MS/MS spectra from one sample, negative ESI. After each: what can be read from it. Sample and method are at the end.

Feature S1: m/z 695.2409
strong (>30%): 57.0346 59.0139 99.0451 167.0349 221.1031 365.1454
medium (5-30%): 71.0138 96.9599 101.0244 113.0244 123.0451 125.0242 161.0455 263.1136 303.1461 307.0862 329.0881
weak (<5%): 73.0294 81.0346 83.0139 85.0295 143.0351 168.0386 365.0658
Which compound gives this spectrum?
Ion formula probably C29H43O19-. Energy setting: 27.5.

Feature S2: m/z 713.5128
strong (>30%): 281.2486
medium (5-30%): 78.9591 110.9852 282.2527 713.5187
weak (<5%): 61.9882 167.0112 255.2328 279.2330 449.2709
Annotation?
Ion C40H74O8P-, likely [M-H]- of C40H75O8P; structure open. Energy setting: 27.5.
Chance of each structure for C40H75O8P [M-H]-: CCCCCCCCC=CCCCCCCCC(=O)OCC(COP(=O)(O)OC)OC(=O)CCCCCCCC=CCCCCCCCC (0.14) | CCCCCCCC=CCCCCCCCC(=O)OC(COC(=O)CCCCCCCC=CCCCCCCCC)COP(=O)(O)OCC (in silico) (0.03) | not listed (0.83)

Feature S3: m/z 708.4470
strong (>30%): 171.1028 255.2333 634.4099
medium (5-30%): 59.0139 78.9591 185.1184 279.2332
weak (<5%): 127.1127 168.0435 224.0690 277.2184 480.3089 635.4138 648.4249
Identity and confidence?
Lipid PC 25:1;O (C33H64NO9P, [M+CH3COO]-); chains and positions are not fixed. Energy setting: 27.5.

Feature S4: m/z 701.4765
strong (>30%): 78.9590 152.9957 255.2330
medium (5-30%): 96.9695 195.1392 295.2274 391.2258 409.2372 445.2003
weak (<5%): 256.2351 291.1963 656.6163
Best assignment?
Ion C38H70O9P-, likely [M-H]- of C38H71O9P; structure open. Energy setting: 27.5.
Chance of each structure for C38H71O9P [M-H]-: CCCCCCCCCCCCCCCC(=O)OCC(COP(=O)(O)OC)OC(=O)CCCCCCCC=CC=CC(O)CCCCC (in silico) (0.08) | CCCCCCCCCCCCCCCC(=O)OCC(COP(=O)(O)OC)OC(=O)CCCCCCCC=CCC1OC1CCCCC (in silico) (0.06) | not listed (0.86)

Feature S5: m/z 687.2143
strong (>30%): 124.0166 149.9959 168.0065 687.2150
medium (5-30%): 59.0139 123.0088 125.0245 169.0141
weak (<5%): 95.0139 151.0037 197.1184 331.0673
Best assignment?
Ion formula probably C30H39O18-. Energy setting: 27.5.

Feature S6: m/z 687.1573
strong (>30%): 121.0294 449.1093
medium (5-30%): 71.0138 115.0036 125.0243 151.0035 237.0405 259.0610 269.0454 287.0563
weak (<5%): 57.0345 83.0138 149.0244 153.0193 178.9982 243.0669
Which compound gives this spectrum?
Fragments: 449.1093 C21H21O11-, 125.0243 C6H5O3-, 121.0294 C7H5O2-. Ion C32H31O17-; neutral C32H32O17, RDBE 17; structure open. Energy setting: 27.5.

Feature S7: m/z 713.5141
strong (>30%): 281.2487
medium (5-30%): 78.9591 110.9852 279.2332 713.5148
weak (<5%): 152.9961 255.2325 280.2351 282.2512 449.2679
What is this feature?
Ion C40H74O8P-, likely [M-H]- of C40H75O8P; structure open. Class: Glycerophospholipids. Energy setting: 27.5.
Chance of each structure for C40H75O8P [M-H]-: CCCCCCCCC=CCCCCCCCC(=O)OCC(COP(=O)(O)OC)OC(=O)CCCCCCCC=CCCCCCCCC (0.14) | CCCCCCCC=CCCCCCCCC(=O)OC(COC(=O)CCCCCCCC=CCCCCCCCC)COP(=O)(O)OCC (in silico) (0.03) | not listed (0.83)

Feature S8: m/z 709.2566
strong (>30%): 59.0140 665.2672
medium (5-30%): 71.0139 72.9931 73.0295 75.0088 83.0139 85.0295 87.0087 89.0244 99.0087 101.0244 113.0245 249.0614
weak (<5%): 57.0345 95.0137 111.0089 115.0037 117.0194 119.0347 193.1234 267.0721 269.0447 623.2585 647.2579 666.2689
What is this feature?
Fragments: 665.2672 C29H45O17-, 85.0295 C4H5O2-, 71.0139 C3H3O2-, 59.0140 C2H3O2-. Ion C30H45O19-, likely [M-H]- of C30H46O19; structure open. Energy setting: 27.5.

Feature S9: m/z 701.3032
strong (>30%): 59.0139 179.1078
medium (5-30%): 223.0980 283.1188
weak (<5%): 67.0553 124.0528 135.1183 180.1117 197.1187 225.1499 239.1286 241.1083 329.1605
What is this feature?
Assigned ions: 283.1188 C14H19O6-, 179.1078 C11H15O2-, 59.0139 C2H3O2-. Ion formula probably C33H49O16-. Energy setting: 27.5.

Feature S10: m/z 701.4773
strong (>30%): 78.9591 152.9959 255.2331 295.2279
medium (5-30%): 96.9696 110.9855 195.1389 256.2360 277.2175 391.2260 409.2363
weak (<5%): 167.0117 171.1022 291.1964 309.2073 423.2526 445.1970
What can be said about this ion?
Ion C38H70O9P-, likely [M-H]- of C38H71O9P; structure open. Class: Glycerophospholipids. Energy setting: 27.5.
Chance of each structure for C38H71O9P [M-H]-: CCCCCCCCCCCCCCCC(=O)OCC(COP(=O)(O)OC)OC(=O)CCCCCCCC=CC=CC(O)CCCCC (in silico) (0.08) | CCCCCCCCCCCCCCCC(=O)OCC(COP(=O)(O)OC)OC(=O)CCCCCCCC=CCC1OC1CCCCC (in silico) (0.06) | not listed (0.86)

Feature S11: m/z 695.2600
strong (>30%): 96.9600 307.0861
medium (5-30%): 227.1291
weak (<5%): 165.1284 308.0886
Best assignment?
No confident match or formula. Energy setting: 27.5.

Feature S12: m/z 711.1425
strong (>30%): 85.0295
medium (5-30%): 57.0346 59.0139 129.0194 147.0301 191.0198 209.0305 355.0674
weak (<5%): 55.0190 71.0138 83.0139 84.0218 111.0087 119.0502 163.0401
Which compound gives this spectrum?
The ion is C30H31O20-. Energy setting: 27.5.

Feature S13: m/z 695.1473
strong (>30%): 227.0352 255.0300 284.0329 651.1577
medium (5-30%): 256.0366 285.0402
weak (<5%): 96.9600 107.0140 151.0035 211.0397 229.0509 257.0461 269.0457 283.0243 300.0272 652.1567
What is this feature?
Fragments: 651.1577 C29H31O17-, 285.0402 C15H9O6-, 227.0352 C13H7O4-. Ion C30H31O19-, likely [M-H]- of C30H32O19; structure open. Energy setting: 27.5.

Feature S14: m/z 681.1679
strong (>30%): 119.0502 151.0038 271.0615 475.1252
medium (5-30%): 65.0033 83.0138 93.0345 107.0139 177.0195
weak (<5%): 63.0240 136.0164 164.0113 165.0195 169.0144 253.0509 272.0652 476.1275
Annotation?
Peaks explained: 475.1252 C23H23O11-, 271.0615 C15H11O5-, 119.0502 C8H7O-. Ion C30H33O18-, likely [M-H]- of C30H34O18; structure open. Energy setting: 27.5.
Chance of each structure for C30H34O18 [M-H]-: O=C(O)CC(=O)OCC1OC(Oc2cc(O)c3c(c2)OC(c2ccc(OC4OC(CO)C(O)C(O)C4O)cc2)CC3=O)C(O)C(O)C1O (in silico) (0.09) | O=C(O)CC(=O)OCC1OC(Oc2ccc(C3CC(=O)c4c(O)cc(OC5OC(CO)C(O)C(O)C5O)cc4O3)cc2)C(O)C(O)C1O (in silico) (0.07) | not listed (0.84)

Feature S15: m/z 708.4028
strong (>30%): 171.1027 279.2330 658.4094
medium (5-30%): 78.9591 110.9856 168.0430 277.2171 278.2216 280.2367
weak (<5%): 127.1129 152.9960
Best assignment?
No confident match or formula. Energy setting: 27.5.

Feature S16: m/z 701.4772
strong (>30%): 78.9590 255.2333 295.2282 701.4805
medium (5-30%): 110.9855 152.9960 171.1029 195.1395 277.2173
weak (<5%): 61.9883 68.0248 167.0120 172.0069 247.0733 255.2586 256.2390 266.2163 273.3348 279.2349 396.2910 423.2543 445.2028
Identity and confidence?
Unknown. Energy setting: 27.5.

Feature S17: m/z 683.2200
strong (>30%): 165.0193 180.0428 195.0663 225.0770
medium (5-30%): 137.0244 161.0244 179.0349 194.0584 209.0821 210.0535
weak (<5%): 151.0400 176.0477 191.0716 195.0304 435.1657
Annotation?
Main product ions: 225.0770 C11H13O5-, 195.0663 C10H11O4-, 165.0193 C8H5O4-. Ion formula probably C31H39O17-. Energy setting: 27.5.

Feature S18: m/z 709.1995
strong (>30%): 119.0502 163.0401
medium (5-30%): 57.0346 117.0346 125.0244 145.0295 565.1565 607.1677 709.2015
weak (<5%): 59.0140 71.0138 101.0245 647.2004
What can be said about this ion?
Ion C32H37O18-; neutral C32H38O18, RDBE 14; structure open. Energy setting: 27.5.

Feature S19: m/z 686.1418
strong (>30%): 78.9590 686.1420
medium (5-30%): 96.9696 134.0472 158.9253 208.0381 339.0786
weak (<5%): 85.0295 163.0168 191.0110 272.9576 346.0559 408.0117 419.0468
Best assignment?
[M-H]- of C21H35N7O13P2S: 3'-Dephosphocoenzyme A, CC(C)(COP(=O)(O)OP(=O)(O)OCC1OC(n2cnc3c(N)ncnc32)C(O)C1O)C(O)C(=O)NCCC(=O)NCCS. Energy setting: 27.5.
Chance of each structure for C21H35N7O13P2S [M-H]-: 3'-Dephosphocoenzyme A, CC(C)(COP(=O)(O)OP(=O)(O)OCC1OC(n2cnc3c(N)ncnc32)C(O)C1O)C(O)C(=O)NCCC(=O)NCCS (0.97) | not listed (0.03)

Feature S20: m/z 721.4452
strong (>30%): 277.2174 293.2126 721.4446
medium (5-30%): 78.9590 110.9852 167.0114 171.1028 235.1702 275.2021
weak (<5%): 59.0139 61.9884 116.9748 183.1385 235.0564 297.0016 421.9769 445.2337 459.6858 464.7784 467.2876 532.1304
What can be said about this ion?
Ion C40H66O9P-, likely [M-H]- of C40H67O9P; structure open. Energy setting: 27.5.

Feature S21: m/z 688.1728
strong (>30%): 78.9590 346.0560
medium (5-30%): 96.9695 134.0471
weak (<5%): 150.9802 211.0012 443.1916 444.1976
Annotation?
Not annotated. Energy setting: 27.5.

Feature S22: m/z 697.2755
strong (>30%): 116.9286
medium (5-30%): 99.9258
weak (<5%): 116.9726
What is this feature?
Unknown. Energy setting: 27.5.

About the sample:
Organism listed for the study: Glycine max
Mass spectrometer: Q Exactive
Data set: Reference metabolome of Glycine max, several tissues, redundant spectra removed
